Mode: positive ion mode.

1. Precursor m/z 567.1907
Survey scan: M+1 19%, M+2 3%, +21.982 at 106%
[284.099 <5615> 211.056 <846>[C5H11N2O7+] 211.030 <770> 153.041 <1355>[C5H5N4O2+] 152.057 <9999>[C5H6N5O+] 135.030 <1204>[C5H3N4O+] 128.045 <150> 110.035 <519>[C4H4N3O+]]
Annotation?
The ion is C20H27N10O10+. Elutes at 9.0 min.

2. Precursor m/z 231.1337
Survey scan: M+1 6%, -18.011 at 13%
[217.938 <345> 214.932 <1589> 214.905 <1221> 116.071 <9999>[C5H10NO2+] 84.081 <527>[C5H10N+] 70.066 <5551>[C4H8N+]]
What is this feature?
The ion is C10H19N2O4+. Class: Carboxylic acids and derivatives. Elutes at 9.2 min.

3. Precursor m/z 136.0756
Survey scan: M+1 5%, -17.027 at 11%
[136.076 <4936>[C8H10NO+ (precursor)] 133.845 <148> 119.049 <3408>[C8H7O+ (loss of NH3)] 118.065 <248> 107.050 <727>[C7H7O+ (loss of CH3N)] 91.055 <9999>[C7H7+ (loss of CH3NO)] 79.987 <122> 65.039 <451>[C5H5+ (loss of C3H5NO)]]
Which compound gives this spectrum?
The ion is C8H10NO+. Elutes at 9.3 min.

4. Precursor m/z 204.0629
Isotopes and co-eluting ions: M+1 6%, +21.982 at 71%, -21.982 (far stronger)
[204.063 <9999>[C9H11NNaO3+ (precursor)] 186.939 <1216> 186.076 <1786> 170.045 <1648> 168.065 <2861>[C8H10NO3+ (loss of CHNa)] 157.064 <1564> 145.049 <1621> 144.066 <2229>[C6H10NO3+ (loss of C3HNa)] 140.071 <1122>[C7H10NO2+ (loss of C2HNaO)] 138.055 <9813>[C7H8NO2+ (loss of C2H3NaO)] 126.055 <3581>[C6H8NO2+ (loss of C3H3NaO)] 124.039 <1244>[C6H6NO2+ (loss of C3H5NaO)] 96.045 <1047>[C5H6NO+] 87.056 <1321> 85.029 <3520>[C4H5O2+] 84.045 <2055>[C4H6NO+] 75.874 <1136>]
Annotation?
The ion is C9H11NNaO3+. Another ion of the same compound would help confirm this. Elutes at 9.5 min.

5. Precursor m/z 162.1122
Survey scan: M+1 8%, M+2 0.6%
[162.112 <9999>[C7H16NO3+ (precursor)] 103.039 <1639>[C4H7O3+ (loss of C3H9N)] 102.092 <752>[C5H12NO+ (loss of C2H4O2)] 85.029 <983>[C4H5O2+ (loss of C3H11NO)] 60.082 <1921>[C3H10N+] 59.074 <146> 58.066 <155>[C3H8N+] 57.034 <310>[C3H5O+]]
What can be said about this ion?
The ion is C7H16NO3+. Elutes at 9.6 min.

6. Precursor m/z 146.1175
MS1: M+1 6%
[146.118 <9999>[C7H16NO2+ (precursor)] 100.076 <1761>[C5H10NO+ (loss of C2H6O)] 87.045 <9687>[C4H7O2+ (loss of C3H9N)] 82.066 <101> 60.082 <5615>[C3H10N+ (loss of C4H6O2)] 59.074 <102>]
What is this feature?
The ion is C7H16NO2+. Elutes at 9.7 min.
Possible structures for C7H16NO2 [M]+ (probability): Acetylcholine, CC(=O)OCC[N+](C)(C)C: 41%; Deoxycarnitine, C[N+](C)(C)CCCC(=O)O: 13%; something else: 46%

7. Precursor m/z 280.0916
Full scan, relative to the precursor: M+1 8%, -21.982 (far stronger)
[280.092 <9525>[C8H20NNaO6P+ (precursor)] 221.019 <9999>[C5H11NaO6P+ (loss of C3H9N)] 216.257 <580> 104.107 <5991>[C5H14NO+ choline] 86.097 <1371>[C5H12N+] 71.074 <351> 60.082 <367>]
What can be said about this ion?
Best structure, with high confidence: Glycero-3-phosphocholine, C[N+](C)(C)CCOP(=O)([O-])OCC(O)CO (C8H20NO6P, [M+Na]+). Elutes at 10.7 min.
Possible structures for C8H20NO6P [M+Na]+ (probability): Glycero-3-phosphocholine, C[N+](C)(C)CCOP(=O)([O-])OCC(O)CO: 98%; something else: 2%

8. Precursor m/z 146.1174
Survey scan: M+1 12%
[146.118 <1435>[C7H16NO2+ (precursor)] 87.045 <9999>[C4H7O2+ (loss of C3H9N)] 71.946 <138> 60.082 <819>[C3H10N+ (loss of C4H6O2)] 51.047 <119>]
Identity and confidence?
The ion is C7H16NO2+. Elutes at 11.0 min.

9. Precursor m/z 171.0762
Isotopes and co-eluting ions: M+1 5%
[130.050 <9999>[C5H8NO3+ (loss of C2H3N)] 125.108 <117> 89.072 <155> 84.045 <8197>[C4H6NO+ (loss of C3H5NO2)] 72.045 <124> 56.050 <639>[C3H6N+]]
Identity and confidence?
The ion is C7H11N2O3+. Elutes at 11.4 min.

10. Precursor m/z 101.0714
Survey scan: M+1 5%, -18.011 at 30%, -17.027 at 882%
[84.045 <9999>[C4H6NO+ (loss of NH3)] 56.050 <3623>[C3H6N+ (loss of CH3NO)]]
Which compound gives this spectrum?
The ion is C4H9N2O+. Elutes at 11.4 min.

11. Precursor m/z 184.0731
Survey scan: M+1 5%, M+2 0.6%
[184.073 <9999>[C5H15NO4P+ (precursor)] 125.000 <2127>[C2H6O4P+ (loss of C3H9N)] 104.107 <149> 98.985 <1865>[H4O4P+ (loss of C5H11N)] 86.097 <4055>[C5H12N+ (loss of H3PO4)] 71.074 <1136> 60.082 <919>[C3H10N+] 58.066 <92> 56.050 <155>]
Best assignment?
The ion is C5H15NO4P+. Elutes at 11.6 min.

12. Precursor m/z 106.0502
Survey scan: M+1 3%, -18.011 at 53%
[106.050 <324>[C3H8NO3+ (precursor)] 89.049 <503> 88.040 <1213>[C3H6NO2+ (loss of H2O)] 70.029 <258> 60.045 <9999>[C2H6NO+ (loss of CH2O2)]]
Best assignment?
Best structure, with high confidence: SERINE, NC(CO)C(=O)O (C3H7NO3, [M+H]+). Class: Carboxylic acids and derivatives. Elutes at 12.0 min.
Possible structures for C3H7NO3 [M+H]+ (probability): SERINE, NC(CO)C(=O)O: 92%; something else: 8%

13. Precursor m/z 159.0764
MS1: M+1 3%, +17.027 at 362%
[159.077 <2068>[C6H11N2O3+ (precursor)] 141.065 <118> 116.071 <308> 115.087 <723>[C5H11N2O+ (loss of CO2)] 114.055 <1003>[C5H8NO2+ (loss of CH3NO)] 113.071 <5327>[C5H9N2O+ (loss of CH2O2)] 97.076 <111> 86.060 <294> 70.066 <9999>[C4H8N+ (loss of C2H3NO3)] 68.050 <158>]
Identity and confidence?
C6H11N2O3+; most likely C6H10N2O3 as [M+H]+. No structure assigned. Elutes at 12.1 min.
Possible structures for C6H10N2O3 [M+H]+ (probability): NC(CCCN=C=O)C(=O)O (in silico): 9%; 2-oxo-1,3-diazepane-4-carboxylic acid, O=C1NCCCC(C(=O)O)N1: 7%; something else: 84%

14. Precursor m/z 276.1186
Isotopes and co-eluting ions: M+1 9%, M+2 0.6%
[276.119 <2766>[C10H18N3O6+ (precursor)] 259.092 <393> 242.066 <216> 241.082 <276> 213.087 <430>[C9H13N2O4+ (loss of CH5NO2)] 196.061 <240> 168.066 <222> 147.076 <9999>[C5H11N2O3+] 130.050 <8105>[C5H8NO3+] 122.060 <164> 102.055 <326> 101.071 <879>[C4H9N2O+] 94.066 <151> 85.029 <284> 84.045 <8661>[C4H6NO+] 56.050 <749>[C3H6N+]]
Identity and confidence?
The ion is C10H18N3O6+. Elutes at 12.2 min.

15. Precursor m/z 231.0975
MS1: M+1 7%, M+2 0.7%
[231.098 <2800>[C9H15N2O5+ (precursor)] 214.937 <276> 214.911 <223> 70.066 <9999>[C4H8N+]]
Which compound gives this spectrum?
The ion is C9H15N2O5+. Elutes at 12.5 min.

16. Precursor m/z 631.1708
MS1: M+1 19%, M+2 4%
[631.169 <222>[C22H32N4NaO16+ (precursor)] 327.080 <9999> 309.069 <143> 198.038 <609>[C6H9NNaO5+] 180.027 <231> 170.043 <544>[C5H9NNaO4+] 152.032 <222>]
What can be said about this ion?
The ion is C22H32N4NaO16+. Elutes at 13.8 min.

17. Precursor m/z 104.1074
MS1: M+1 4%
[104.107 <9999>[C5H14NO+ (precursor)] 89.914 <96> 87.045 <177> 86.061 <190> 60.082 <3791>[C3H10N+ protonated trimethylamine] 59.074 <134> 58.066 <398>[C3H8N+ dimethyliminium]]
What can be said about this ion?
Best structure, with high confidence: Choline, C[N+](C)(C)CCO (C5H14NO, [M]+). Elutes at 13.9 min.
Possible structures for C5H14NO [M]+ (probability): Choline, C[N+](C)(C)CCO: 91%; something else: 9%

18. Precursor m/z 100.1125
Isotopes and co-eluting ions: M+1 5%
[100.113 <1570>[C6H14N+ (precursor)] 83.086 <9999>[C6H11+ (loss of NH3)] 55.055 <6874>[C4H7+ (loss of C2H7N)] 50.061 <347>]
Best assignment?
The ion is C6H14N+. Elutes at 16.8 min.

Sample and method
Organism: Mus musculus
Instrument: Thermo Q Exactive HF hybrid Orbitrap
Strain: C57BL/6J
Extract: 80% methanol
Method: HILIC; SeQuant ZIC-pHILIC (150 x 2.1mm, 5um)
Treatment: streptozotocin 50 mg/kg/day i.p. P1-P9
Material: Retina
Time: postnatal day 10
Health: hyperglycemia-associated retinopathy (phase I ROP model)
Study: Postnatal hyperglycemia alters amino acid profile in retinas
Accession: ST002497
